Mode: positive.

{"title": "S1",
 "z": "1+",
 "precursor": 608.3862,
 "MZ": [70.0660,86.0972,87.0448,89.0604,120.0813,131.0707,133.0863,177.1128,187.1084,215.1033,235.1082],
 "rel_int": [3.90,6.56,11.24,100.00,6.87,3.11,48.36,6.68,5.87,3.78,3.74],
 "annotation": ["","","C4H7O2+","C4H9O2+","","","C6H13O3+","C8H17O4+","","",""]}
-> Best structure, with high confidence: HO-PEG13-OH, OCCOCCOCCOCCOCCOCCOCCOCCOCCOCCOCCOCCOCCO (C26H54O14, [M+NH4]+). Eluted at 10.6 min.
Structure candidates for C26H54O14 [M+NH4]+, most likely first: HO-PEG13-OH, OCCOCCOCCOCCOCCOCCOCCOCCOCCOCCOCCOCCOCCO, p=0.95 | other, p=0.05

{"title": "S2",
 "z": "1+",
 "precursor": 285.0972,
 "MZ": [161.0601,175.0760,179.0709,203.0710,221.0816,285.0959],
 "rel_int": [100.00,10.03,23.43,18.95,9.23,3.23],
 "annotation": ["C10H9O2+","C11H11O2+","C10H11O3+","C12H11O3+ (CH6O4 lost)","C12H13O4+ (CH2O2 + H2O lost)","precursor"]}
-> Ion formula C13H17O7+; adduct and structure open. Eluted at 10.6 min.

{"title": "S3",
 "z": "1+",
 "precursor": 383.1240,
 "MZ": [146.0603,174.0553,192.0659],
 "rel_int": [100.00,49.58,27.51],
 "annotation": ["C9H8NO+","C10H8NO2+","C10H10NO3+"]}
-> Ion formula C20H19N2O6+; adduct and structure open. Eluted at 10.7 min.

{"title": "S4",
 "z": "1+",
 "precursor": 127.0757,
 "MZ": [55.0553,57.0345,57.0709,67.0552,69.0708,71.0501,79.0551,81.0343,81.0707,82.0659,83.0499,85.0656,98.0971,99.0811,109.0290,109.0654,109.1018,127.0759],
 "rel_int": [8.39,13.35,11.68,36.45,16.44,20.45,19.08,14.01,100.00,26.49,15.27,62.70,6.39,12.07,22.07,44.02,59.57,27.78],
 "annotation": ["C4H7+ (C3H4O2 lost)","C3H5O+ (C4H6O lost)","C4H9+ (C3H2O2 lost)","C5H7+ (C2H4O2 lost)","C5H9+ (C2H2O2 lost)","C4H7O+ (C3H4O lost)","C6H7+ (CH4O2 lost)","C5H5O+ (C2H6O lost)","C6H9+ (CH2O2 lost)","","C5H7O+ (C2H4O lost)","C5H9O+ (C2H2O lost)","","C6H11O+ (CO lost)","","C7H9O+ (H2O lost)","","precursor"]}
-> Ion formula C7H11O2+; adduct and structure open. Eluted at 10.5 min.

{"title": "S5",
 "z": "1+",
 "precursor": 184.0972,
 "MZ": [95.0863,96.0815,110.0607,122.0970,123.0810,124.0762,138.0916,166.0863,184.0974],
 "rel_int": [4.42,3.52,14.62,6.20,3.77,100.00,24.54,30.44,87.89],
 "annotation": ["C7H11+ (C2H3NO3 lost)","","C6H8NO+ (C3H6O2 lost)","C8H12N+ (CH2O3 lost)","","C7H10NO+ (C2H4O2 lost)","C8H12NO+ (CH2O2 lost)","C9H12NO2+ (H2O lost)","precursor"]}
-> Ion formula C9H14NO3+; adduct and structure open. Eluted at 10.6 min.

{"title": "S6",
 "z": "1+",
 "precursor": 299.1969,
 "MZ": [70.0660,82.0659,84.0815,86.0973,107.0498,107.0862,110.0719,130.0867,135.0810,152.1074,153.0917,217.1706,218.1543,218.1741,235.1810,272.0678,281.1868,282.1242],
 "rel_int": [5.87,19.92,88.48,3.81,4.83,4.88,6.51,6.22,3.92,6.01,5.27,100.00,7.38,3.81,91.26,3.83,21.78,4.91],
 "annotation": ["C4H8N+","C5H8N+","C5H10N+","","C7H7O+","C8H11+","","C6H12NO2+","","C9H14NO+","C9H13O2+","C14H21N2+ (CH6O4 lost)","C14H20NO+ (CH7NO3 lost)","","C14H23N2O+ (CH2O2 + H2O lost)","","C15H25N2O3+ (H2O lost)",""]}
-> Formula C15H26N2O4 ([M+H]+), rings plus double bonds: 4. No structure assigned. Eluted at 10.6 min.

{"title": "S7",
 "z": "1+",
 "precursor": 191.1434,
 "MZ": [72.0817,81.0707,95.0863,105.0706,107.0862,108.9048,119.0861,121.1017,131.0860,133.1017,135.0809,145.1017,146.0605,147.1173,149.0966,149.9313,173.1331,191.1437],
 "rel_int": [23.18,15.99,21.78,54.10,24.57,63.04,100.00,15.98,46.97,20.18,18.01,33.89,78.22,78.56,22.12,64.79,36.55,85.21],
 "annotation": ["","C6H9+","C7H11+ (C6H8O lost)","C8H9+ (C5H10O lost)","C8H11+ (C5H8O lost)","","C9H11+ (C4H8O lost)","C9H13+ (C4H6O lost)","C10H11+ (C3H8O lost)","C10H13+ (C3H6O lost)","C9H11O+ (C4H8 lost)","C11H13+ (C2H6O lost)","","C11H15+ (C2H4O lost)","C10H13O+ (C3H6 lost)","","C13H17+ (H2O lost)","precursor"]}
-> Ion formula C13H19O+; adduct and structure open. Eluted at 10.6 min.

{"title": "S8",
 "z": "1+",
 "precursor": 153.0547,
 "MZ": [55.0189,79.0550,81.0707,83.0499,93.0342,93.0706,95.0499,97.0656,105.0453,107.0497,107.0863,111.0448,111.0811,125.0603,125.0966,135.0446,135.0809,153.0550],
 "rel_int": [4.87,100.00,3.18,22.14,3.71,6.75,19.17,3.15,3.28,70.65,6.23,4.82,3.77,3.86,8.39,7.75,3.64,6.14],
 "annotation": ["C3H3O+ (C5H6O2 lost)","C6H7+ (C2H2O3 lost)","","C5H7O+ (C3H2O2 lost)","","","C6H7O+ (C2H2O2 lost)","","","C7H7O+ (CH2O2 lost)","","C6H7O2+ (C2H2O lost)","","","","C8H7O2+ (H2O lost)","","precursor"]}
-> Ion formula C8H9O3+; adduct and structure open. Eluted at 10.7 min.

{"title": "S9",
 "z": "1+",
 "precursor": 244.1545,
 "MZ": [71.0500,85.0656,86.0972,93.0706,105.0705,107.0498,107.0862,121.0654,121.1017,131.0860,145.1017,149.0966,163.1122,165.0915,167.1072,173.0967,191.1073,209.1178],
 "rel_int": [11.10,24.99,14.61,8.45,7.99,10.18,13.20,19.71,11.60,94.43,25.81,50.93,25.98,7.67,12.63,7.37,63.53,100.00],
 "annotation": ["C4H7O+","C5H9O+","","C7H9+","C8H9+","C7H7O+","C8H11+","C8H9O+","C9H13+","C10H11+","C11H13+ (CH9NO4 lost)","C10H13O+ (C2H9NO3 lost)","C11H15O+ (CH7NO3 lost)","C10H13O2+ (C2H9NO2 lost)","C10H15O2+ (C2H7NO2 lost)","C12H13O+ (H9NO3 lost)","C12H15O2+ (2 H2O + NH3 lost)","C12H17O3+ (H2O + NH3 lost)"]}
-> Ion formula C12H22NO4+; adduct and structure open. Class: Fatty Acyls. Eluted at 10.7 min.

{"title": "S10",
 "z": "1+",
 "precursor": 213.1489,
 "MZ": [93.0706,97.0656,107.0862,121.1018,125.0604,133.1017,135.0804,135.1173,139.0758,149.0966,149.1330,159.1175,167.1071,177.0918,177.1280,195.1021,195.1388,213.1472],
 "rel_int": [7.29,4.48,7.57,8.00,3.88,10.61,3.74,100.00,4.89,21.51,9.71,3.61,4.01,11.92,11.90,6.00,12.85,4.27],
 "annotation": ["C7H9+","C6H9O+","C8H11+","C9H13+ (C3H8O3 lost)","","C10H13+ (C2H8O3 lost)","","C10H15+ (C2H6O3 lost)","C8H11O2+ (C4H10O lost)","C10H13O+ (C2H8O2 lost)","C11H17+ (CH2O2 + H2O lost)","","C10H15O2+ (C2H6O lost)","","C12H17O+ (2 H2O lost)","","C12H19O2+ (H2O lost)","precursor"]}
-> Ion formula C12H21O3+; adduct and structure open. May be an in-source fragment. Eluted at 10.6 min.

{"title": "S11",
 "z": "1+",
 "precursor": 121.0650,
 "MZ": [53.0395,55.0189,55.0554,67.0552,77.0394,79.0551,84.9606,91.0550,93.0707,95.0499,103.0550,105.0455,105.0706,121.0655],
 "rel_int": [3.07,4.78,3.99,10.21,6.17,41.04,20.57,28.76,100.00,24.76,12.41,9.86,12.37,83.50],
 "annotation": ["","C3H3O+ (C5H6 lost)","","C5H7+ (C3H2O lost)","C6H5+ (C2H4O lost)","C6H7+ (C2H2O lost)","","C7H7+ (CH2O lost)","C7H9+ (CO lost)","C6H7O+ (C2H2 lost)","C8H7+ (H2O lost)","","","precursor"]}
-> Ion formula C8H9O+; adduct and structure open. May be an in-source fragment. Eluted at 10.7 min.

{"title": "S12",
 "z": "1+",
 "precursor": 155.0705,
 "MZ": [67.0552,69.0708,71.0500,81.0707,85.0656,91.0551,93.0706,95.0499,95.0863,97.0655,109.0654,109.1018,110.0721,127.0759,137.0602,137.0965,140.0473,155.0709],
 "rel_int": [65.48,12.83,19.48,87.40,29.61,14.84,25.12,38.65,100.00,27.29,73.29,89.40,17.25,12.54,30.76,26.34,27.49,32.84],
 "annotation": ["C5H7+ (C3H4O3 lost)","C5H9+ (C3H2O3 lost)","C4H7O+ (C4H4O2 lost)","C6H9+ (C2H2O3 lost)","C5H9O+ (C3H2O2 lost)","C7H7+ (CH2O2 + H2O lost)","C7H9+ (CH2O3 lost)","C6H7O+ (C2H4O2 lost)","","C6H9O+ (C2H2O2 lost)","C7H9O+ (CH2O2 lost)","","","C7H11O2+ (CO lost)","C8H9O2+ (H2O lost)","","C7H8O3+•","precursor"]}
-> Ion formula C8H11O3+; adduct and structure open. May be an in-source fragment. Eluted at 10.5 min.

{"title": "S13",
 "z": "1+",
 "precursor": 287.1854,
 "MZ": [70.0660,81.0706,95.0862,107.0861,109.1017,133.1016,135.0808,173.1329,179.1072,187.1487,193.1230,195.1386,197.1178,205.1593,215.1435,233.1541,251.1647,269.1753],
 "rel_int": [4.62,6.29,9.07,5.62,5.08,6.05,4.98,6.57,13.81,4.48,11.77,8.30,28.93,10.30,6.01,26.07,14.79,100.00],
 "annotation": ["","C6H9+","C7H11+","C8H11+","C8H13+","C10H13+","C9H11O+","C13H17+","","C14H19+","C12H17O2+ (C3H10O3 lost)","C12H19O2+ (C3H8O3 lost)","C11H17O3+ (C4H10O2 lost)","C14H21O+ (CH6O4 lost)","C15H19O+ (H8O4 lost)","C15H21O2+ (3 H2O lost)","C15H23O3+ (2 H2O lost)","C15H25O4+ (H2O lost)"]}
-> Likely formula C15H26O5 ([M+H]+, ion C15H27O5+). Eluted at 10.7 min.

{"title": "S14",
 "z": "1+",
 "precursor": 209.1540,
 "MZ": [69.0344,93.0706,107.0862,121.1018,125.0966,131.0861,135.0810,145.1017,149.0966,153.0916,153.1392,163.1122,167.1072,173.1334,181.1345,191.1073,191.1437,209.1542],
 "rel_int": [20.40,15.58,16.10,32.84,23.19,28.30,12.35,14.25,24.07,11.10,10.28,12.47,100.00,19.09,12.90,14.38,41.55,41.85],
 "annotation": ["C4H5O+","C7H9+","C8H11+","C9H13+ (C4H8O2 lost)","C8H13O+ (C5H8O lost)","C10H11+ (C3H10O2 lost)","C9H11O+ (C4H10O lost)","C11H13+ (C2H8O2 lost)","C10H13O+ (C3H8O lost)","C9H13O2+ (C4H8 lost)","","C11H15O+ (C2H6O lost)","C10H15O2+ (C3H6 lost)","C13H17+ (2 H2O lost)","","","C13H19O+ (H2O lost)","precursor"]}
-> Ion formula C13H21O2+; adduct and structure open. Eluted at 10.6 min.

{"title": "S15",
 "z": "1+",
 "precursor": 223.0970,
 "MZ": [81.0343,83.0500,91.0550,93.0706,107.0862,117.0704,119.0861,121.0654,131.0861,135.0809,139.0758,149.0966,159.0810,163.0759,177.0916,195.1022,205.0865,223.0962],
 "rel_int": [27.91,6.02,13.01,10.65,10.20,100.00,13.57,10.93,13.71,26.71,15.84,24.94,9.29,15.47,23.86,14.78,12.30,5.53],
 "annotation": ["C5H5O+","C5H7O+","C7H7+","C7H9+","C8H11+","C9H9+","C9H11+","C8H9O+","C10H11+ (C2H4O4 lost)","C9H11O+ (C3H4O3 lost)","C8H11O2+ (C4H4O2 lost)","C10H13O+ (C2H2O3 lost)","C11H11O+ (CH2O2 + H2O lost)","C10H11O2+ (C2H4O2 lost)","C11H13O2+ (CH2O2 lost)","C11H15O3+ (CO lost)","C12H13O3+ (H2O lost)","precursor"]}
-> Ion formula C12H15O4+; adduct and structure open. Eluted at 10.7 min.

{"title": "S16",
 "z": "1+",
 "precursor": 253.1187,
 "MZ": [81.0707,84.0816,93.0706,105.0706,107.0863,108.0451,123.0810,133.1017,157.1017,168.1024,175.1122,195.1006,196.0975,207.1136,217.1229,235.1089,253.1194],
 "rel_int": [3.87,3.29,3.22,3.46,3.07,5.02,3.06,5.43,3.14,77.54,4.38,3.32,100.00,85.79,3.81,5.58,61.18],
 "annotation": ["","","","","","C6H6NO+","","C10H13+","","C9H14NO2+ (C3H3NO2 lost)","","","C10H14NO3+ (C2H3NO lost)","C11H15N2O2+ (CH2O2 lost)","","C12H15N2O3+ (H2O lost)","precursor"]}
-> Likely formula C12H16N2O4 ([M+H]+, ion C12H17N2O4+). Eluted at 10.5 min.
Structure candidates for C12H16N2O4 [M+H]+, most likely first: CCCCc1cnc(C(=O)NCC(=O)O)c(O)c1 (in silico), p=0.11 | CC(O)CCc1ccc(C(=O)NCC(=O)O)nc1 (in silico), p=0.03 | other, p=0.86

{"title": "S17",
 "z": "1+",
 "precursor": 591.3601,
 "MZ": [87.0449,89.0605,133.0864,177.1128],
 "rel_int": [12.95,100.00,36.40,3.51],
 "annotation": ["C4H7O2+","C4H9O2+","C6H13O3+","C8H17O4+"]}
-> Tentative: HO-PEG13-OH (C26H54O14, [M+H]+), OCCOCCOCCOCCOCCOCCOCCOCCOCCOCCOCCOCCOCCO, or a close isomer. Eluted at 10.6 min.

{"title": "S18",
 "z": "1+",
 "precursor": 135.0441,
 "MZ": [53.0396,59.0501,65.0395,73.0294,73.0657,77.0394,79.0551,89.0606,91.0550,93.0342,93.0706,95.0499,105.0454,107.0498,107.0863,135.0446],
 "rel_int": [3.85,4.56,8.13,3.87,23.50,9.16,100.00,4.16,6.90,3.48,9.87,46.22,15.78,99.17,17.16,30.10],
 "annotation": ["","","C5H5+ (C3H2O2 lost)","","","C6H5+ (C2H2O2 lost)","C6H7+ (C2O2 lost)","","C7H7+ (CO2 lost)","","","","","C7H7O+ (CO lost)","","precursor"]}
-> Ion formula C8H7O2+; adduct and structure open. Eluted at 10.7 min.

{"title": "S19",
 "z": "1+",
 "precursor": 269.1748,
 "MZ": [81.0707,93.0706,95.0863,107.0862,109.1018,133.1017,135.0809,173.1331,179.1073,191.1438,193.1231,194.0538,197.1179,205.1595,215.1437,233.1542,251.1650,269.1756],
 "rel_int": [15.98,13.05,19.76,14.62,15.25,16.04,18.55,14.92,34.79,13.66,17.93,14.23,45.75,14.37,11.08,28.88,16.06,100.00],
 "annotation": ["C6H9+","C7H9+","C7H11+","C8H11+","C8H13+","C10H13+","C9H11O+","C13H17+ (C2H8O4 lost)","C11H15O2+ (C4H10O2 lost)","C13H19O+ (C2H6O3 lost)","C12H17O2+ (C3H8O2 lost)","","C11H17O3+ (C4H8O lost)","C14H21O+ (CH2O2 + H2O lost)","C15H19O+ (3 H2O lost)","C15H21O2+ (2 H2O lost)","C15H23O3+ (H2O lost)","precursor"]}
-> Ion formula C15H25O4+; adduct and structure open. May be an in-source fragment of S13. Eluted at 10.7 min.

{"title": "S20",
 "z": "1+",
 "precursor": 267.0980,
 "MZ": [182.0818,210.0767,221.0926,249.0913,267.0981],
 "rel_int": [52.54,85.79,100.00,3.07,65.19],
 "annotation": ["C9H12NO3+ (C3H3NO2 lost)","C10H12NO4+ (C2H3NO lost)","C11H13N2O3+ (CH2O2 lost)","","precursor"]}
-> Likely formula C12H14N2O5 ([M+H]+, ion C12H15N2O5+). Eluted at 10.6 min.
Structure candidates for C12H14N2O5 [M+H]+, most likely first: O=C(O)CCCc1ccc(C(=O)NCC(=O)O)nc1 (in silico), p=0.19 | other, p=0.81

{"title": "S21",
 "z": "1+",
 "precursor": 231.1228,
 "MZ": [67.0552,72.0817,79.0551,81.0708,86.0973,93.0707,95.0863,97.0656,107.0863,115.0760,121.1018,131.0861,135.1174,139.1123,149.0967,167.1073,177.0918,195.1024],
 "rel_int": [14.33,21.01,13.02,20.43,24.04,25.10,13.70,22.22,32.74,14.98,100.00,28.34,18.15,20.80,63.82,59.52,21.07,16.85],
 "annotation": ["C5H7+","","C6H7+","C6H9+","","C7H9+","C7H11+","C6H9O+","C8H11+","C6H11O2+","C9H13+","C10H11+","C10H15+ (CH4O5 lost)","C9H15O+ (C2H4O4 lost)","C10H13O+ (CH6O4 lost)","C10H15O2+ (CH2O2 + H2O lost)","C11H13O2+ (3 H2O lost)","C11H15O3+ (2 H2O lost)"]}
-> C11H19O5+ fits the precursor and fragments; [M+H]+ of C11H18O5. Structure not assigned. Eluted at 10.7 min.

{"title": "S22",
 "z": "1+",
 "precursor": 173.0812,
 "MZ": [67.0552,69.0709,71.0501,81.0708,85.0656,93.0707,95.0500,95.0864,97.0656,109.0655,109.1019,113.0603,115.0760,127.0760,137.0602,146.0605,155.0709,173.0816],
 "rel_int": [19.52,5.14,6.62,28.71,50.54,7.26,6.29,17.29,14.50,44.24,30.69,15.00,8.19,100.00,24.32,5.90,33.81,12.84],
 "annotation": ["C5H7+","C5H9+","C4H7O+","C6H9+ (C2H4O4 lost)","C5H9O+ (C3H4O3 lost)","C7H9+ (CH4O4 lost)","C6H7O+ (C2H6O3 lost)","C7H11+ (CH2O4 lost)","C6H9O+ (C2H4O3 lost)","C7H9O+ (CH2O2 + H2O lost)","","C6H9O2+ (C2H4O2 lost)","C6H11O2+ (C2H2O2 lost)","C7H11O2+ (CH2O2 lost)","C8H9O2+ (2 H2O lost)","","C8H11O3+ (H2O lost)","precursor"]}
-> Ion formula C8H13O4+; adduct and structure open. May be an in-source fragment. Eluted at 10.6 min.

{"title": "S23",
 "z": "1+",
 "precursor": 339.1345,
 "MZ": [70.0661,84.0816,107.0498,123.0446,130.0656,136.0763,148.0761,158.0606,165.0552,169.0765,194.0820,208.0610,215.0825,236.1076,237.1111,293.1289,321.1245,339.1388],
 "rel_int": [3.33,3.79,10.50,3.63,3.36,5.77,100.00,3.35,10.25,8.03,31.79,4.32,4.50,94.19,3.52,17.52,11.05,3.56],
 "annotation": ["","","C7H7O+","","","C8H10NO+","C9H10NO+","","C9H9O3+","C11H9N2+","C10H12NO3+","C10H10NO4+","C12H11N2O2+","C16H14NO+","","C18H17N2O2+ (CH2O2 lost)","C19H17N2O3+ (H2O lost)","precursor"]}
-> Likely formula C19H18N2O4 ([M+H]+, ion C19H19N2O4+). Class: Carboxylic acids and derivatives. Eluted at 10.6 min.
Structure candidates for C19H18N2O4 [M+H]+, most likely first: O=C(CNC(Cc1ccc(O)cc1)C(=O)O)c1c[nH]c2ccccc12 (in silico), p=0.11 | other, p=0.89

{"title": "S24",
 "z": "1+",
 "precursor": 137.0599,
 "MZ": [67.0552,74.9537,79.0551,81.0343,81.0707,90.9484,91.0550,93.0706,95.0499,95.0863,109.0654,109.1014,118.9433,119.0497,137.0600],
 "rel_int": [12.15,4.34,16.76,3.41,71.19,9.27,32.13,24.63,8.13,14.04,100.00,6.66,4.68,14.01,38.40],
 "annotation": ["C5H7+ (C3H2O2 lost)","","C6H7+ (C2H2O2 lost)","C5H5O+ (C3H4O lost)","C6H9+ (C2O2 lost)","","C7H7+ (CH2O2 lost)","C7H9+ (CO2 lost)","C6H7O+ (C2H2O lost)","","C7H9O+ (CO lost)","","","C8H7O+ (H2O lost)","precursor"]}
-> Level 3: related to the [M+H]+ ion of 4-Methylcatechol, Cc1ccc(O)c(O)c1, with +C (+12.0000 Da). That gives C8H8O2 ([M+H]+). Treat the relationship as a lead only. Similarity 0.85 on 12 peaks. Eluted at 10.7 min.

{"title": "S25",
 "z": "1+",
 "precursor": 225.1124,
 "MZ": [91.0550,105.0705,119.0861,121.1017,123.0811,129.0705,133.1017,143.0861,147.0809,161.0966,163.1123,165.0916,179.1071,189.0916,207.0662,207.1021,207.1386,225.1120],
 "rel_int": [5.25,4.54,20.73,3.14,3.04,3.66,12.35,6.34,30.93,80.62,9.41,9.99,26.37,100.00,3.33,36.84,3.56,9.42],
 "annotation": ["C7H7+","C8H9+","C9H11+","","","","C10H13+ (C2H4O4 lost)","C11H11+ (CH6O4 lost)","C10H11O+ (C2H6O3 lost)","C11H13O+ (CH2O2 + H2O lost)","C11H15O+ (CH2O3 lost)","C10H13O2+ (C2H4O2 lost)","C11H15O2+ (CH2O2 lost)","C12H13O2+ (2 H2O lost)","","C12H15O3+ (H2O lost)","","precursor"]}
-> Likely formula C12H16O4 ([M+H]+, ion C12H17O4+). Eluted at 10.7 min.

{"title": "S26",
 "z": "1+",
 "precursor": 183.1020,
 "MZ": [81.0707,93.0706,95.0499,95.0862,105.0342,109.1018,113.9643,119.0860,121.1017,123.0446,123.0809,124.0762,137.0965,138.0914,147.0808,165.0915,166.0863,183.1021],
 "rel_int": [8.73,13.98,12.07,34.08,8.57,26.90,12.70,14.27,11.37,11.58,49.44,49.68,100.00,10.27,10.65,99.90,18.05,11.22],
 "annotation": ["C6H9+","C7H9+ (C3H6O3 lost)","C6H7O+ (C4H8O2 lost)","C7H11+ (C3H4O3 lost)","C7H5O+ (C3H10O2 lost)","C8H13+ (C2H2O3 lost)","","C9H11+ (CH2O2 + H2O lost)","C9H13+ (CH2O3 lost)","C7H7O2+ (C3H8O lost)","C8H11O+ (C2H4O2 lost)","","C9H13O+ (CH2O2 lost)","","C10H11O+ (2 H2O lost)","C10H13O2+ (H2O lost)","","precursor"]}
-> Ion formula C10H15O3+; adduct and structure open. Eluted at 10.6 min.

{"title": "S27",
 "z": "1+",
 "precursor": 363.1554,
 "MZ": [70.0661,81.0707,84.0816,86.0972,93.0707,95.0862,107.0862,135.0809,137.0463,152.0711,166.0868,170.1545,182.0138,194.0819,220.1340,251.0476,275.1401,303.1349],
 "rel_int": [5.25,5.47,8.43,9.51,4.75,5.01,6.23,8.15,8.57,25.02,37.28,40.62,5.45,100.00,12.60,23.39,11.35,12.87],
 "annotation": ["C4H8N+","C6H9+","C5H10N+","C5H12N+","C7H9+","C7H11+","C8H11+","C9H11O+","","C8H10NO2+","C9H12NO2+","","","C10H12NO3+","C13H18NO2+","","C15H19N2O3+ (C3H4O3 lost)","C16H19N2O4+ (C2H4O2 lost)"]}
-> Level 4: C18H23N2O6+. Eluted at 10.7 min.

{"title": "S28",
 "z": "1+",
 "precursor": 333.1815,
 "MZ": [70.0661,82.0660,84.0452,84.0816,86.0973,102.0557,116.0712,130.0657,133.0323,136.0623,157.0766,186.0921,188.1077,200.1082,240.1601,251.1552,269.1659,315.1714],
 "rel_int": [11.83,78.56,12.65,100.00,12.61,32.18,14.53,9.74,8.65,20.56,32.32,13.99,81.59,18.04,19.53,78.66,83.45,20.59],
 "annotation": ["C4H8N+","C5H8N+","C4H6NO+","C5H10N+","C5H12N+","C4H8NO2+","C5H10NO2+","C9H8N+","","","C10H9N2+","C12H12NO+","C12H14NO+","C13H14NO+","C13H22NO3+ (C5H3NO lost)","C17H19N2+ (CH6O4 lost)","C17H21N2O+ (CH2O2 + H2O lost)","C18H23N2O3+ (H2O lost)"]}
-> Tentative composition C18H25N2O4+. Eluted at 10.6 min.

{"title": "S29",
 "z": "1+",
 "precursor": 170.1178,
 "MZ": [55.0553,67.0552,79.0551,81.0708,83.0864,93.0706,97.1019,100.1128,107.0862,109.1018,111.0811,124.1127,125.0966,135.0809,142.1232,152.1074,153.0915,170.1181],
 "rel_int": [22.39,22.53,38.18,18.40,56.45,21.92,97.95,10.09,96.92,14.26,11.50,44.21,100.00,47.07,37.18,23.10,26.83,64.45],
 "annotation": ["C4H7+","C5H7+","C6H7+ (C3H9NO2 lost)","C6H9+ (C3H7NO2 lost)","C6H11+ (C3H5NO2 lost)","C7H9+ (C2H7NO2 lost)","C7H13+ (C2H3NO2 lost)","C6H14N+ (C3H2O2 lost)","C8H11+ (CH5NO2 lost)","C8H13+ (CH3NO2 lost)","C7H11O+ (C2H5NO lost)","C8H14N+ (CH2O2 lost)","C8H13O+ (CH3NO lost)","C9H11O+ (H2O + NH3 lost)","C8H16NO+ (CO lost)","C9H14NO+ (H2O lost)","C9H13O2+ (NH3 lost)","precursor"]}
-> Ion formula C9H16NO2+; adduct and structure open. Eluted at 10.6 min.

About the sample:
Organism: Mus musculus
Instrument: Q-Exactive
Study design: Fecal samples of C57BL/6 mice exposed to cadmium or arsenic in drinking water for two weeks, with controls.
Method: nanoLC Q-Exactive positive DDA
Strain: C57BL/6
Time: 2 weeks exposure
Medium: drinking water
Material: feces
Study: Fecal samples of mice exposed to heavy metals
